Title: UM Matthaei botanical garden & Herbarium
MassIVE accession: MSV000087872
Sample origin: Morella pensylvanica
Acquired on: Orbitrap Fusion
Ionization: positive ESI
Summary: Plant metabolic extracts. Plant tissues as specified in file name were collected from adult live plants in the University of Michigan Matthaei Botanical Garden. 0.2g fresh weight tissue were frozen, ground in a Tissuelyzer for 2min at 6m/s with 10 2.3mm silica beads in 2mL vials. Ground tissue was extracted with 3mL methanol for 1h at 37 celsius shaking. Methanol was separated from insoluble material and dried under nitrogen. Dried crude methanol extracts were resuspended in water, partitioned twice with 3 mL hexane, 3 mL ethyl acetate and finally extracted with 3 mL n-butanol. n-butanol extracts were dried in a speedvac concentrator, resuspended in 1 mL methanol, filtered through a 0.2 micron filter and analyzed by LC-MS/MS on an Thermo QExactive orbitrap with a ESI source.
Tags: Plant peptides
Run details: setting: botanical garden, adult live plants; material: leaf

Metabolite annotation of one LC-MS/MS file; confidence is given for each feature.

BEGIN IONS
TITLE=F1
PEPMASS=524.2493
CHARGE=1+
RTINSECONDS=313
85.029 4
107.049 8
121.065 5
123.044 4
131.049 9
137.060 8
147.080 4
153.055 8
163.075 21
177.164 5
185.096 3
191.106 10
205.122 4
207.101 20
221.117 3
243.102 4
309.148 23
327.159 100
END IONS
Ion C26H38NO10+, likely [M+NH4]+ of C26H34O10; structure open.
Peaks: m/z 107.049 C7H7O+ | m/z 121.065 C8H9O+ | m/z 123.044 C7H7O2+ | m/z 131.049 C9H7O+ | m/z 137.060 C8H9O2+ | m/z 147.080 C10H11O+ | m/z 153.055 C8H9O3+ | m/z 163.075 C10H11O2+ | m/z 177.164 C13H21+ | m/z 191.106 C12H15O2+ | m/z 205.122 C13H17O2+ | m/z 207.101 C12H15O3+ | m/z 327.159 C20H23O4+

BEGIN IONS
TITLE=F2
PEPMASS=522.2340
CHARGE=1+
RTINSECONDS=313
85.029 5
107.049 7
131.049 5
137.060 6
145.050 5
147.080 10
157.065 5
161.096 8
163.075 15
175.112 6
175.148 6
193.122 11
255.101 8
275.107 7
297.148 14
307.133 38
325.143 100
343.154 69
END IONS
Ion C26H36NO10+, likely [M+NH4]+ of C26H32O10; structure open. Class: Lignan glycosides.
Peaks: m/z 85.029 C4H5O2+ | m/z 107.049 C7H7O+ | m/z 131.049 C9H7O+ | m/z 137.060 C8H9O2+ | m/z 145.050 C6H9O4+ | m/z 147.080 C10H11O+ | m/z 157.065 C11H9O+ | m/z 161.096 C11H13O+ | m/z 163.075 C10H11O2+ | m/z 175.112 C12H15O+ | m/z 175.148 C13H19+ | m/z 193.122 C12H17O2+ | m/z 255.101 C16H15O3+ | m/z 275.107 C19H15O2+ | m/z 297.148 C19H21O3+ | m/z 325.143 C20H21O4+ | m/z 343.154 C20H23O5+

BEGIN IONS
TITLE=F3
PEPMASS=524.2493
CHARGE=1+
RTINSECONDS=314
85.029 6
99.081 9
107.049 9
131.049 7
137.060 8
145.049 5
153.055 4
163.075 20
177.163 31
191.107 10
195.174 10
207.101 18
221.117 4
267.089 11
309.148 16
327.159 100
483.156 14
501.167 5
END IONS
Ion C26H38NO10+, likely [M+NH4]+ of C26H34O10; structure open.
Peaks: m/z 85.029 C4H5O2+ | m/z 99.081 C6H11O+ | m/z 107.049 C7H7O+ | m/z 131.049 C9H7O+ | m/z 137.060 C8H9O2+ | m/z 145.049 C6H9O4+ | m/z 153.055 C8H9O3+ | m/z 163.075 C10H11O2+ | m/z 177.163 C13H21+ | m/z 191.107 C12H15O2+ | m/z 195.174 C13H23O+ | m/z 207.101 C12H15O3+ | m/z 221.117 C13H17O3+ | m/z 267.089 C16H13NO3+• | m/z 327.159 C20H23O4+

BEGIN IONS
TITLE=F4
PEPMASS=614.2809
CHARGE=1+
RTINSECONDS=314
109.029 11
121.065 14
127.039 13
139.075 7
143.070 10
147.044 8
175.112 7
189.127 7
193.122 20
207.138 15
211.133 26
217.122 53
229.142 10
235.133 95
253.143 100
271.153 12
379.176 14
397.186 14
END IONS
Ion C29H44NO13+, likely [M+NH4]+ of C29H40O13; structure open.
Peaks: m/z 109.029 C6H5O2+ | m/z 121.065 C8H9O+ | m/z 127.039 C6H7O3+ | m/z 139.075 C8H11O2+ | m/z 143.070 C7H11O3+ | m/z 147.044 C9H7O2+ | m/z 175.112 C12H15O+ | m/z 189.127 C13H17O+ | m/z 193.122 C12H17O2+ | m/z 207.138 C13H19O2+ | m/z 211.133 C12H19O3+ | m/z 217.122 C14H17O2+ | m/z 229.142 C12H21O4+ | m/z 235.133 C14H19O3+ | m/z 253.143 C14H21O4+ | m/z 271.153 C14H23O5+ | m/z 379.176 C20H27O7+ | m/z 397.186 C20H29O8+

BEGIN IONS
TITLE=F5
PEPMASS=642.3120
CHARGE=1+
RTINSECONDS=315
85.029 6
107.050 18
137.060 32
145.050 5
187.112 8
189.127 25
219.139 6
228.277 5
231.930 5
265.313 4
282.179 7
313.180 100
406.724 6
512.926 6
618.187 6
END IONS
Ion C31H48NO13+, likely [M+NH4]+ of C31H44O13; structure open. Class: Diarylheptanoids.
Peaks: m/z 85.029 C4H5O2+ | m/z 107.050 C7H7O+ | m/z 137.060 C8H9O2+ | m/z 145.050 C6H9O4+ | m/z 187.112 C13H15O+ | m/z 189.127 C13H17O+ | m/z 219.139 C14H19O2+ | m/z 313.180 C20H25O3+

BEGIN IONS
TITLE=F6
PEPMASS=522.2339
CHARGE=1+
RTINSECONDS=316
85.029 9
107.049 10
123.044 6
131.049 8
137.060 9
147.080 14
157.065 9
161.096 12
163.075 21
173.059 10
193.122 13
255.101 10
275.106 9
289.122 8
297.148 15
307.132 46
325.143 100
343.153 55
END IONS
Ion C26H36NO10+, likely [M+NH4]+ of C26H32O10; structure open. Class: Lignan glycosides.
Peaks: m/z 85.029 C4H5O2+ | m/z 107.049 C7H7O+ | m/z 123.044 C7H7O2+ | m/z 131.049 C9H7O+ | m/z 137.060 C8H9O2+ | m/z 147.080 C10H11O+ | m/z 157.065 C11H9O+ | m/z 161.096 C11H13O+ | m/z 163.075 C10H11O2+ | m/z 173.059 C11H9O2+ | m/z 193.122 C12H17O2+ | m/z 255.101 C16H15O3+ | m/z 275.106 C19H15O2+ | m/z 297.148 C19H21O3+ | m/z 325.143 C20H21O4+ | m/z 343.153 C20H23O5+

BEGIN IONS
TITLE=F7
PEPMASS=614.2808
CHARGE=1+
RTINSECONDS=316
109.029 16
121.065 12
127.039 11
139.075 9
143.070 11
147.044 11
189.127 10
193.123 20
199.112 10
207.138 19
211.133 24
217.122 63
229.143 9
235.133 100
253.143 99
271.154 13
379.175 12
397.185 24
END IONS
Ion C29H44NO13+, likely [M+NH4]+ of C29H40O13; structure open.
Peaks: m/z 109.029 C6H5O2+ | m/z 121.065 C8H9O+ | m/z 127.039 C6H7O3+ | m/z 139.075 C8H11O2+ | m/z 143.070 C7H11O3+ | m/z 147.044 C9H7O2+ | m/z 189.127 C13H17O+ | m/z 193.123 C12H17O2+ | m/z 199.112 C14H15O+ | m/z 207.138 C13H19O2+ | m/z 211.133 C12H19O3+ | m/z 217.122 C14H17O2+ | m/z 229.143 C12H21O4+ | m/z 235.133 C14H19O3+ | m/z 253.143 C14H21O4+ | m/z 271.154 C14H23O5+ | m/z 379.175 C20H27O7+ | m/z 397.185 C20H29O8+

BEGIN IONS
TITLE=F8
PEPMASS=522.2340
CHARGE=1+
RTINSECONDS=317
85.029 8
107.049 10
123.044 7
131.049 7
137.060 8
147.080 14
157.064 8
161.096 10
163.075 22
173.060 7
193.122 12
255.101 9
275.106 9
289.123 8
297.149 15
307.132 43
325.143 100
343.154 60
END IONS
Ion C26H36NO10+, likely [M+NH4]+ of C26H32O10; structure open. Class: Lignan glycosides.
Peaks: m/z 85.029 C4H5O2+ | m/z 107.049 C7H7O+ | m/z 123.044 C7H7O2+ | m/z 131.049 C9H7O+ | m/z 137.060 C8H9O2+ | m/z 147.080 C10H11O+ | m/z 157.064 C11H9O+ | m/z 161.096 C11H13O+ | m/z 163.075 C10H11O2+ | m/z 173.060 C11H9O2+ | m/z 193.122 C12H17O2+ | m/z 255.101 C16H15O3+ | m/z 275.106 C19H15O2+ | m/z 297.149 C19H21O3+ | m/z 325.143 C20H21O4+ | m/z 343.154 C20H23O5+

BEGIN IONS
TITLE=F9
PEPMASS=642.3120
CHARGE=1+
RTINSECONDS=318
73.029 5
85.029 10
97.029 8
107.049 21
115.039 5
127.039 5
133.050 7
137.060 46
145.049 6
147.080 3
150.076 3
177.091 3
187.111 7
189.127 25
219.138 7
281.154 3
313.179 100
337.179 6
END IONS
Ion C31H48NO13+, likely [M+NH4]+ of C31H44O13; structure open. Class: Diarylheptanoids.
Peaks: m/z 73.029 C3H5O2+ | m/z 85.029 C4H5O2+ | m/z 97.029 C5H5O2+ | m/z 107.049 C7H7O+ | m/z 115.039 C5H7O3+ | m/z 127.039 C6H7O3+ | m/z 133.050 C5H9O4+ | m/z 137.060 C8H9O2+ | m/z 145.049 C6H9O4+ | m/z 187.111 C13H15O+ | m/z 189.127 C13H17O+ | m/z 219.138 C14H19O2+ | m/z 313.179 C20H25O3+ | m/z 337.179 C22H25O3+

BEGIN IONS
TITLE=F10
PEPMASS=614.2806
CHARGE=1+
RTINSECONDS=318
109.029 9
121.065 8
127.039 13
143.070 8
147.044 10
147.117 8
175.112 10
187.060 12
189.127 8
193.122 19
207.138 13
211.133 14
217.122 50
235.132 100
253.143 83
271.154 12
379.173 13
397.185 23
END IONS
Ion C29H44NO13+, likely [M+NH4]+ of C29H40O13; structure open.
Peaks: m/z 109.029 C6H5O2+ | m/z 121.065 C8H9O+ | m/z 127.039 C6H7O3+ | m/z 143.070 C7H11O3+ | m/z 147.044 C9H7O2+ | m/z 147.117 C11H15+ | m/z 175.112 C12H15O+ | m/z 187.060 C8H11O5+ | m/z 189.127 C13H17O+ | m/z 193.122 C12H17O2+ | m/z 207.138 C13H19O2+ | m/z 211.133 C12H19O3+ | m/z 217.122 C14H17O2+ | m/z 235.132 C14H19O3+ | m/z 253.143 C14H21O4+ | m/z 271.154 C14H23O5+ | m/z 397.185 C20H29O8+

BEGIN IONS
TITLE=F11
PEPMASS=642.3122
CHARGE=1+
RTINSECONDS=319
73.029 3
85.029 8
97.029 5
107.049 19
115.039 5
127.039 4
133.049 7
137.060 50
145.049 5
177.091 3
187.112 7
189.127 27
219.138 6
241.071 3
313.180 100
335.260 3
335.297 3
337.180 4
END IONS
Ion C31H48NO13+, likely [M+NH4]+ of C31H44O13; structure open.
Peaks: m/z 85.029 C4H5O2+ | m/z 97.029 C5H5O2+ | m/z 107.049 C7H7O+ | m/z 115.039 C5H7O3+ | m/z 133.049 C5H9O4+ | m/z 137.060 C8H9O2+ | m/z 145.049 C6H9O4+ | m/z 187.112 C13H15O+ | m/z 189.127 C13H17O+ | m/z 219.138 C14H19O2+ | m/z 313.180 C20H25O3+ | m/z 337.180 C22H25O3+

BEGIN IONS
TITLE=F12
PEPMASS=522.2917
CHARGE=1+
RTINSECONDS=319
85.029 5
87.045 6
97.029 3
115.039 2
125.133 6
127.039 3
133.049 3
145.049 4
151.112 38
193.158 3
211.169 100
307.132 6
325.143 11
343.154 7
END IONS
Ion C24H44NO11+, likely [M+NH4]+ of C24H40O11; structure open. Class: Fatty Acyls.
Peaks: m/z 85.029 C4H5O2+ | m/z 87.045 C4H7O2+ | m/z 125.133 C9H17+ | m/z 151.112 C10H15O+ | m/z 211.169 C13H23O2+

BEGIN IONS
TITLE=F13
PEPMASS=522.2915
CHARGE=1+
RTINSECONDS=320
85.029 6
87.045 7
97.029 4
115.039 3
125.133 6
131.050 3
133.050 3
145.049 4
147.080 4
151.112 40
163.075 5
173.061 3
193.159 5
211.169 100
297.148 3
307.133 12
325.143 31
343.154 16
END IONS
Ion C24H44NO11+, likely [M+NH4]+ of C24H40O11; structure open. Class: Fatty Acyls.
Peaks: m/z 85.029 C4H5O2+ | m/z 87.045 C4H7O2+ | m/z 125.133 C9H17+ | m/z 145.049 C6H9O4+ | m/z 151.112 C10H15O+ | m/z 163.075 C10H11O2+ | m/z 193.159 C13H21O+ | m/z 211.169 C13H23O2+

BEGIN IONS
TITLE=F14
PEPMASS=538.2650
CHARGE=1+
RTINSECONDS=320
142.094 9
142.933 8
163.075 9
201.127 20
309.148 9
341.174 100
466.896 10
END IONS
Ion C27H40NO10+, likely [M+NH4]+ of C27H36O10; structure open.
Peaks: m/z 163.075 C10H11O2+ | m/z 201.127 C14H17O+ | m/z 341.174 C21H25O4+

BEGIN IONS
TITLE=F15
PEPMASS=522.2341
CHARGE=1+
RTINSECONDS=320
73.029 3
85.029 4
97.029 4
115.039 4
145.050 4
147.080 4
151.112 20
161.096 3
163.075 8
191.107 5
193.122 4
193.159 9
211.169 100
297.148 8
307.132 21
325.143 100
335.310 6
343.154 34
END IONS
Ion C26H36NO10+, likely [M+NH4]+ of C26H32O10; structure open.
Peaks: m/z 151.112 C10H15O+ | m/z 163.075 C10H11O2+ | m/z 191.107 C12H15O2+ | m/z 193.159 C13H21O+ | m/z 211.169 C13H23O2+ | m/z 297.148 C19H21O3+ | m/z 325.143 C20H21O4+ | m/z 343.154 C20H23O5+

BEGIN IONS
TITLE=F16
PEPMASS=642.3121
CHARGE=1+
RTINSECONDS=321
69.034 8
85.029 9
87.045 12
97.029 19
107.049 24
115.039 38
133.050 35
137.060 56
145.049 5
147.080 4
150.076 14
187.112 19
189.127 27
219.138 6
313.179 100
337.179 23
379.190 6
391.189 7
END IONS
Ion C31H48NO13+, likely [M+NH4]+ of C31H44O13; structure open. Class: Diarylheptanoids.
Peaks: m/z 69.034 C4H5O+ | m/z 85.029 C4H5O2+ | m/z 87.045 C4H7O2+ | m/z 97.029 C5H5O2+ | m/z 107.049 C7H7O+ | m/z 115.039 C5H7O3+ | m/z 133.050 C5H9O4+ | m/z 137.060 C8H9O2+ | m/z 145.049 C6H9O4+ | m/z 147.080 C10H11O+ | m/z 150.076 C5H12NO4+ | m/z 187.112 C13H15O+ | m/z 189.127 C13H17O+ | m/z 219.138 C14H19O2+ | m/z 313.179 C20H25O3+ | m/z 337.179 C22H25O3+

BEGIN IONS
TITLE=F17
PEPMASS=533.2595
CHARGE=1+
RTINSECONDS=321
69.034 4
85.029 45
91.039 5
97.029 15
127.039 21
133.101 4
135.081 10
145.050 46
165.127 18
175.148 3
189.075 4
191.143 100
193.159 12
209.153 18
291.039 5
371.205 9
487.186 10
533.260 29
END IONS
The ion is C25H41O12+.
Peaks: m/z 85.029 C4H5O2+ | m/z 91.039 C3H7O3+ | m/z 97.029 C5H5O2+ | m/z 127.039 C6H7O3+ | m/z 135.081 C9H11O+ | m/z 145.050 C6H9O4+ | m/z 165.127 C11H17O+ | m/z 191.143 C13H19O+ | m/z 193.159 C13H21O+ | m/z 209.153 C13H21O2+ | m/z 371.205 C19H31O7+ | m/z 533.260 C25H41O12+ precursor

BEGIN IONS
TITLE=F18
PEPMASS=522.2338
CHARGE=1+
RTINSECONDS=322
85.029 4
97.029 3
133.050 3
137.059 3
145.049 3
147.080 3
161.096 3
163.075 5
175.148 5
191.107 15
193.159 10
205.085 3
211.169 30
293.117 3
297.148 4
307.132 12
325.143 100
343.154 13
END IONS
Ion C26H36NO10+, likely [M+NH4]+ of C26H32O10; structure open.
Peaks: m/z 85.029 C4H5O2+ | m/z 163.075 C10H11O2+ | m/z 175.148 C13H19+ | m/z 191.107 C12H15O2+ | m/z 193.159 C13H21O+ | m/z 211.169 C13H23O2+ | m/z 325.143 C20H21O4+ | m/z 343.154 C20H23O5+

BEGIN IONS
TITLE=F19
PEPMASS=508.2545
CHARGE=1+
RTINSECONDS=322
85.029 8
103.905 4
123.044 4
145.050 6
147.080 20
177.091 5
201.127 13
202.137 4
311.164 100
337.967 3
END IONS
Ion C26H38NO9+, likely [M+NH4]+ of C26H34O9; structure open.
Peaks: m/z 85.029 C4H5O2+ | m/z 145.050 C6H9O4+ | m/z 147.080 C10H11O+ | m/z 177.091 C11H13O2+ | m/z 201.127 C14H17O+ | m/z 311.164 C20H23O3+

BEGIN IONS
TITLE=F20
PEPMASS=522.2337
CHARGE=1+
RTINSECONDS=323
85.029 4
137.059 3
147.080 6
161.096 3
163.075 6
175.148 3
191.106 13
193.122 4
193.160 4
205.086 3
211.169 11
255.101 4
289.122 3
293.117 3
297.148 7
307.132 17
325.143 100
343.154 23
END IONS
Ion C26H36NO10+, likely [M+NH4]+ of C26H32O10; structure open.
Peaks: m/z 147.080 C10H11O+ | m/z 163.075 C10H11O2+ | m/z 191.106 C12H15O2+ | m/z 211.169 C13H23O2+ | m/z 297.148 C19H21O3+ | m/z 325.143 C20H21O4+ | m/z 343.154 C20H23O5+

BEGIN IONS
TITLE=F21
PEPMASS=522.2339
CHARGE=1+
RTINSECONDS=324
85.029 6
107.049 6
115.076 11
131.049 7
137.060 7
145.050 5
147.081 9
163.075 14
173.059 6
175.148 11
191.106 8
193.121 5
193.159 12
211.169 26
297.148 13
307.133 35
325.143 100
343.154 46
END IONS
Ion C26H36NO10+, likely [M+NH4]+ of C26H32O10; structure open.
Peaks: m/z 85.029 C4H5O2+ | m/z 107.049 C7H7O+ | m/z 115.076 C6H11O2+ | m/z 131.049 C9H7O+ | m/z 137.060 C8H9O2+ | m/z 145.050 C6H9O4+ | m/z 147.081 C10H11O+ | m/z 163.075 C10H11O2+ | m/z 173.059 C11H9O2+ | m/z 175.148 C13H19+ | m/z 191.106 C12H15O2+ | m/z 193.159 C13H21O+ | m/z 211.169 C13H23O2+ | m/z 297.148 C19H21O3+ | m/z 325.143 C20H21O4+ | m/z 343.154 C20H23O5+

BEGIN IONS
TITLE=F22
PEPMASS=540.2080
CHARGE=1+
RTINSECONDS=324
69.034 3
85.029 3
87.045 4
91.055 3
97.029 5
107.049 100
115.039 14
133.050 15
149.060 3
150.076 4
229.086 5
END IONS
Ion C25H34NO12+, likely [M+NH4]+ of C25H30O12; structure open. Class: Benzene and substituted derivatives.
Structure candidates for C25H30O12 [M+NH4]+, most likely first: O=C(OCc1ccccc1OC1OC(COC2OCC(O)(CO)C2O)C(O)C(O)C1O)c1ccccc1 (in silico) (12%) | not listed (88%)
Peaks: m/z 87.045 C4H7O2+ | m/z 97.029 C5H5O2+ | m/z 107.049 C7H7O+ | m/z 115.039 C5H7O3+ | m/z 133.050 C5H9O4+ | m/z 150.076 C5H12NO4+ | m/z 229.086 C14H13O3+

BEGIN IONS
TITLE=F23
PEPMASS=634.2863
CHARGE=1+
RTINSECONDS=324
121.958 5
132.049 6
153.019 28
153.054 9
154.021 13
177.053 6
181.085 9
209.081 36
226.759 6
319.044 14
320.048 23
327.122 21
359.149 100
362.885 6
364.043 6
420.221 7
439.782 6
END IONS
Ion C32H44NO12+, likely [M+NH4]+ of C32H40O12; structure open.
Structure candidates for C32H40O12 [M+NH4]+, most likely first: COc1cc(C(O)C(CO)Oc2c(OC)cc(C3Oc4c(OC)cc(CCCO)cc4C3CO)cc2OC)cc(OC)c1O (in silico) (11%) | COc1cc(CC(CO)Oc2c(OC)cc(C(O)C(CO)Oc3c(OC)cc(C=CCO)cc3OC)cc2OC)ccc1O (10%) | not listed (79%)
Peaks: m/z 153.019 C7H5O4+ | m/z 153.054 C8H9O3+ | m/z 209.081 C11H13O4+ | m/z 319.044 C15H11O8+ | m/z 327.122 C19H19O5+ | m/z 359.149 C20H23O6+

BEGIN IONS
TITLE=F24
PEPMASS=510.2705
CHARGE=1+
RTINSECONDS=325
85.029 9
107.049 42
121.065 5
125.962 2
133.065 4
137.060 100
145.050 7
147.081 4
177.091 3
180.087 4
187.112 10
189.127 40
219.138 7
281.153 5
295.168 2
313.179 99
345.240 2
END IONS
Ion C26H40NO9+, likely [M+NH4]+ of C26H36O9; structure open.
Peaks: m/z 85.029 C4H5O2+ | m/z 107.049 C7H7O+ | m/z 121.065 C8H9O+ | m/z 137.060 C8H9O2+ | m/z 145.050 C6H9O4+ | m/z 187.112 C13H15O+ | m/z 189.127 C13H17O+ | m/z 219.138 C14H19O2+ | m/z 313.179 C20H25O3+

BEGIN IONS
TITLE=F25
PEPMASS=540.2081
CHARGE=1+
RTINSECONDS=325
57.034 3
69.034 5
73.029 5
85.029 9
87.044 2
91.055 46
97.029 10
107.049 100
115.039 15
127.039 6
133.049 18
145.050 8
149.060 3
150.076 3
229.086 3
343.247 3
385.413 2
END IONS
Ion C25H34NO12+, likely [M+NH4]+ of C25H30O12; structure open.
Peaks: m/z 69.034 C4H5O+ | m/z 73.029 C3H5O2+ | m/z 85.029 C4H5O2+ | m/z 91.055 C7H7+ | m/z 97.029 C5H5O2+ | m/z 107.049 C7H7O+ | m/z 115.039 C5H7O3+ | m/z 127.039 C6H7O3+ | m/z 133.049 C5H9O4+ | m/z 145.050 C6H9O4+

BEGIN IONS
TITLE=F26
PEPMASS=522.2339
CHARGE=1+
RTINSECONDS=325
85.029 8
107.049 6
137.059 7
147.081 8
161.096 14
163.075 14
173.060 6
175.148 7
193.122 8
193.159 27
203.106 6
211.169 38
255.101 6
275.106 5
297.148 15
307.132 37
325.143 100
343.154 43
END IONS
Ion C26H36NO10+, likely [M+NH4]+ of C26H32O10; structure open.
Peaks: m/z 85.029 C4H5O2+ | m/z 107.049 C7H7O+ | m/z 137.059 C8H9O2+ | m/z 147.081 C10H11O+ | m/z 161.096 C11H13O+ | m/z 163.075 C10H11O2+ | m/z 173.060 C11H9O2+ | m/z 175.148 C13H19+ | m/z 193.122 C12H17O2+ | m/z 193.159 C13H21O+ | m/z 203.106 C13H15O2+ | m/z 211.169 C13H23O2+ | m/z 255.101 C16H15O3+ | m/z 275.106 C19H15O2+ | m/z 297.148 C19H21O3+ | m/z 325.143 C20H21O4+ | m/z 343.154 C20H23O5+

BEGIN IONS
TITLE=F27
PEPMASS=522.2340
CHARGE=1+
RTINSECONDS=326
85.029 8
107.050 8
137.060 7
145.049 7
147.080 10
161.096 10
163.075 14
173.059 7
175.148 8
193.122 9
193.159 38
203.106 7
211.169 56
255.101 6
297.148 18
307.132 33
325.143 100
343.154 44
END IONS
Ion C26H36NO10+, likely [M+NH4]+ of C26H32O10; structure open.
Peaks: m/z 85.029 C4H5O2+ | m/z 107.050 C7H7O+ | m/z 137.060 C8H9O2+ | m/z 145.049 C6H9O4+ | m/z 147.080 C10H11O+ | m/z 161.096 C11H13O+ | m/z 163.075 C10H11O2+ | m/z 173.059 C11H9O2+ | m/z 175.148 C13H19+ | m/z 193.122 C12H17O2+ | m/z 193.159 C13H21O+ | m/z 203.106 C13H15O2+ | m/z 211.169 C13H23O2+ | m/z 255.101 C16H15O3+ | m/z 297.148 C19H21O3+ | m/z 325.143 C20H21O4+ | m/z 343.154 C20H23O5+

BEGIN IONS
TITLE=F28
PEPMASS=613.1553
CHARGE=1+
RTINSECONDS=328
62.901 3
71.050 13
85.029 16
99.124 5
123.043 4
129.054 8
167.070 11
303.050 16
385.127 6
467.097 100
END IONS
Ion C30H29O14+, likely [M+H]+ of C30H28O14; structure open. Class: Flavonoids.
Structure candidates for C30H28O14 [M+H]+, most likely first: CC1OC(Oc2c(-c3ccc4c(c3)OC(c3ccc(O)c(O)c3)C(CO)O4)oc3cc(O)cc(O)c3c2=O)C(O)C(O)C1O (in silico) (11%) | not listed (89%)
Peaks: m/z 71.050 C4H7O+ | m/z 85.029 C4H5O2+ | m/z 123.043 C7H7O2+ | m/z 129.054 C6H9O3+ | m/z 167.070 C9H11O3+ | m/z 303.050 C15H11O7+ | m/z 385.127 C21H21O7+ | m/z 467.097 C24H19O10+

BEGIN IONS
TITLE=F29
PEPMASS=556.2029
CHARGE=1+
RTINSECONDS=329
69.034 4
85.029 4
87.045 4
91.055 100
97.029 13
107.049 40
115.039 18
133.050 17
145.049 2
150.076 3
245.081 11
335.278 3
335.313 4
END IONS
Ion C25H34NO13+, likely [M+NH4]+ of C25H30O13; structure open.
Structure candidates for C25H30O13 [M+NH4]+, most likely first: O=C(OCc1ccccc1)c1cc(O)ccc1OC1OC(COC2OCC(O)C(O)C2O)C(O)C(O)C1O (in silico) (8%) | O=C(OCc1ccccc1)c1c(O)cccc1OC1OC(COC2OCC(O)C(O)C2O)C(O)C(O)C1O (in silico) (5%) | O=C(OCc1ccccc1)c1ccc(OC2OC(COC3OCC(O)C(O)C3O)C(O)C(O)C2O)cc1O (4%) | not listed (83%)
Peaks: m/z 69.034 C4H5O+ | m/z 85.029 C4H5O2+ | m/z 91.055 C7H7+ | m/z 97.029 C5H5O2+ | m/z 107.049 C7H7O+ | m/z 115.039 C5H7O3+ | m/z 133.050 C5H9O4+ | m/z 245.081 C14H13O4+
